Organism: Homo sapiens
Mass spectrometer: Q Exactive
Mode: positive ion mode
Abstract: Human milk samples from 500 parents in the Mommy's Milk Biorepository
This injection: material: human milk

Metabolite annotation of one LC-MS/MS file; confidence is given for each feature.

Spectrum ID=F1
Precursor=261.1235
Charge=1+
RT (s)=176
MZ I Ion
58.066 5.7 C3H8N+
61.992 3.1
81.070 5.6 C6H9+ loss of C8H8N2O3
99.081 5.4 C6H11O+ loss of C8H6N2O2
108.044 4.2 C6H6NO+ loss of C8H11NO2
144.081 100.0 C10H10N+ loss of C4H7NO3
144.136 3.7
145.084 6.5
200.201 8.6
227.128 4.5
243.113 9.9 C14H15N2O2+ loss of H2O
261.124 7.7 C14H17N2O3+ (precursor)
Assignment: Likely formula C14H16N2O3 ([M+H]+, ion C14H17N2O3+). Class: Indoles and derivatives. Confidence 0.94.

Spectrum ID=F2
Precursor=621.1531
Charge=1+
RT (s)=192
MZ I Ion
86.912 4.6
108.044 13.6 C6H6NO+
124.940 4.8
137.833 4.9
156.012 31.3 C6H6NO2S+
156.077 37.3 C6H10N3O2+
219.780 4.7
237.195 5.7
245.104 11.1
272.162 5.2 C13H18N7+
283.206 4.6
291.214 5.1
311.081 100.0
312.084 13.4
374.091 4.8
454.753 5.3
458.774 5.3
473.263 5.1
617.553 5.5
Assignment: The ion is C24H29N8O8S2+. Class: Benzene and substituted derivatives. Confidence 0.98.

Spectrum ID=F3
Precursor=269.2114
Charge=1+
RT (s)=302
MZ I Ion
57.034 6.2 C3H5O+
57.070 8.8 C4H9+
59.044 5.5
71.086 100.0 C5H11+ loss of C11H18O3
78.017 6.1
80.948 11.6
81.070 13.3 C6H9+ loss of C10H20O3
91.957 6.5
93.070 7.6 C7H9+ loss of C9H20O3
95.086 7.7 C7H11+ loss of C9H18O3
99.081 48.8 C6H11O+ loss of C10H18O2
107.086 8.3 C8H11+ loss of C8H18O3
109.101 8.3 C8H13+ loss of C8H16O3
119.086 15.5 C9H11+ loss of C7H18O3
121.101 6.6 C9H13+ loss of C7H16O3
131.086 9.5 C10H11+ loss of C6H18O3
133.101 8.6 C10H13+ loss of C6H16O3
135.080 8.9 C9H11O+ loss of C7H18O2
135.117 43.8 C10H15+ loss of C6H14O3
137.096 10.6 C9H13O+ loss of C7H16O2
153.128 8.5 C10H17O+ loss of C6H12O2
155.927 7.1
168.900 7.9
209.118 10.2
215.180 8.9 C16H23+ loss of 3 H2O
251.201 24.0 C16H27O2+ loss of H2O
255.941 7.1
266.244 8.1
Assignment: The ion is C16H29O3+. Confidence 0.97.

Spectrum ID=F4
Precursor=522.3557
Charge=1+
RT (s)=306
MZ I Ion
60.081 4.1 C3H10N+
86.097 16.9 C5H12N+
125.000 10.6 C2H6O4P+
184.074 100.0 C5H15NO4P+
185.077 5.7
339.289 2.3
Assignment: The ion is C26H53NO7P+. Class: Glycerophospholipids. Confidence 1.00.

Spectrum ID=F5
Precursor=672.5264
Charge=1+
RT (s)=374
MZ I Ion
73.065 3.2
87.044 7.7 C4H7O2+
89.060 100.0 C4H9O2+
90.063 3.5
97.026 2.2
133.086 53.3 C6H13O3+
134.089 5.1
162.858 2.3
168.035 2.8
177.112 12.4 C8H17O4+
262.795 2.6
340.100 2.6
459.282 3.4
480.046 2.7
542.902 2.6
Assignment: Likely formula C34H70O11 ([M+NH4]+, ion C34H74NO11+). Class: Organooxygen compounds. Confidence 0.90.
Possible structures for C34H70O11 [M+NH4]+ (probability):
- 0.28 CCCCCCCCCCCCCCOCCOCCOCCOCCOCCOCCOCCOCCOCCOCCO
- 0.05 CCCCCCCCCCCCC(C)OCCOCCOCCOCCOCCOCCOCCOCCOCCOCCO (in silico)
- 0.67 other

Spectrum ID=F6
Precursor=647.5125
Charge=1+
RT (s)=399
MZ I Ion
60.081 3.1
82.065 2.9
86.097 19.6 C5H12N+
113.854 2.2
125.000 5.7 C2H6O4P+
184.074 100.0 C5H15NO4P+
185.077 5.7
252.268 2.6
264.269 39.1 C18H34N+
265.272 3.3
282.279 3.7
411.804 2.2
460.026 2.4
463.784 2.1
Assignment: Level 3: SM 30:1;O2 | C35H71N2O6P | [M+H]+. Only the total of carbons and double bonds is known.

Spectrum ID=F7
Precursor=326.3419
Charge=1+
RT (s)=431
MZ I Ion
60.045 28.3 C2H6NO+
67.001 4.0
69.888 3.8
71.086 5.1 C5H11+
73.029 5.0
177.862 4.5
256.264 10.5 C16H34NO+ loss of C5H10
326.342 100.0 C21H44NO+ (precursor)
Assignment: The ion is C21H44NO+. Confidence 0.99.
Possible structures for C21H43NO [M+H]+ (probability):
- 0.14 N-nonadecylacetamide, CCCCCCCCCCCCCCCCCCCNC(C)=O
- 0.86 other

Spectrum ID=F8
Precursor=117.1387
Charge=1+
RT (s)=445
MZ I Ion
55.055 8.3 C4H7+ loss of C2H10N2
58.066 14.7 C3H8N+ loss of C3H9N
59.061 7.3 C2H7N2+ loss of C4H10
59.074 9.2
71.061 2.0
72.081 37.2 C4H10N+ loss of C2H7N
75.056 3.8
85.040 2.2
91.891 3.2
98.097 7.0
100.039 2.5
100.112 100.0 C6H14N+ loss of NH3
101.116 6.2
117.139 3.8 C6H17N2+ (precursor)
Assignment: Likely formula C6H16N2 ([M+H]+, ion C6H17N2+). Class: Organonitrogen compounds. Confidence 0.95.

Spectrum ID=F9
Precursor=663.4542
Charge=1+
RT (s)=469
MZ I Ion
55.028 3.1
55.029 3.5
57.070 65.0
58.074 2.9
91.054 2.8
147.117 6.4
251.047 5.9
307.110 4.5
327.078 47.3 C18H16O4P+
328.082 9.3
383.141 68.8 C22H24O4P+
383.166 2.2
384.144 15.1
439.204 72.9 C26H32O4P+
440.207 19.9
495.266 100.0 C30H40O4P+ loss of C12H24
495.304 2.4
496.270 31.5
497.274 2.3
551.329 47.8 C34H48O4P+ loss of C8H16
552.332 17.3
607.391 12.9 C38H56O4P+ loss of C4H8
608.394 4.5
Assignment: Level 3: C42H63O4P | [M+H]+ | Tris(2,4-di-tert-butylphenyl)phosphate or isomer | CC(C)(C)c1ccc(OP(=O)(Oc2ccc(C(C)(C)C)cc2C(C)(C)C)Oc2ccc(C(C)(C)C)cc2C(C)(C)C)c(C(C)(C)C)c1. (Organic phosphoric acids and derivatives)

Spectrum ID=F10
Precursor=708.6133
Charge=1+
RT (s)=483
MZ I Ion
55.055 8.6 C4H7+
57.070 72.6 C4H9+
67.055 51.4 C5H7+
69.070 20.5 C5H9+
71.086 56.6 C5H11+
79.055 10.3 C6H7+
81.070 75.6 C6H9+
83.086 21.5 C6H11+
85.101 28.5 C6H13+
93.070 21.9 C7H9+
95.086 100.0 C7H11+
97.101 9.8 C7H13+
99.081 11.0 C6H11O+
107.086 10.8 C8H11+
109.101 38.2 C8H13+
121.101 9.3 C9H13+
123.117 14.9 C9H15+
135.117 12.4 C10H15+
137.133 11.6 C10H17+
155.143 12.8 C10H19O+
383.140 15.8
411.347 81.8 C25H47O4+
412.349 16.7
439.203 13.8
440.207 8.7
491.409 16.6 C31H55O4+
492.413 9.8
495.267 22.0
Assignment: Likely formula C43H78O6 ([M+NH4]+, ion C43H82NO6+). Class: Glycerolipids. Confidence 0.98.

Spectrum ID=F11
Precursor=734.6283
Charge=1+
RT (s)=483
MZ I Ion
57.070 6.1 C4H9+
67.055 7.3 C5H7+
69.070 3.0
71.086 15.2 C5H11+
74.097 100.0
81.070 11.0 C6H9+
83.086 7.0 C6H11+
85.101 3.3
86.097 3.2
93.070 5.6 C7H9+
95.086 14.7 C7H11+
99.080 4.4 C6H11O+
109.101 9.9 C8H13+
121.101 5.4 C9H13+
123.117 3.1
126.126 3.9
163.148 3.4
184.073 14.2 C9H12O4+•
261.222 3.4
314.762 3.0
357.682 3.3
425.995 3.1
435.346 6.3 C27H47O4+
437.363 6.6 C27H49O4+
438.365 4.1
439.377 5.8
499.608 3.3
661.196 3.7
Assignment: The ion is C45H84NO6+. Class: Glycerolipids. Confidence 0.97.
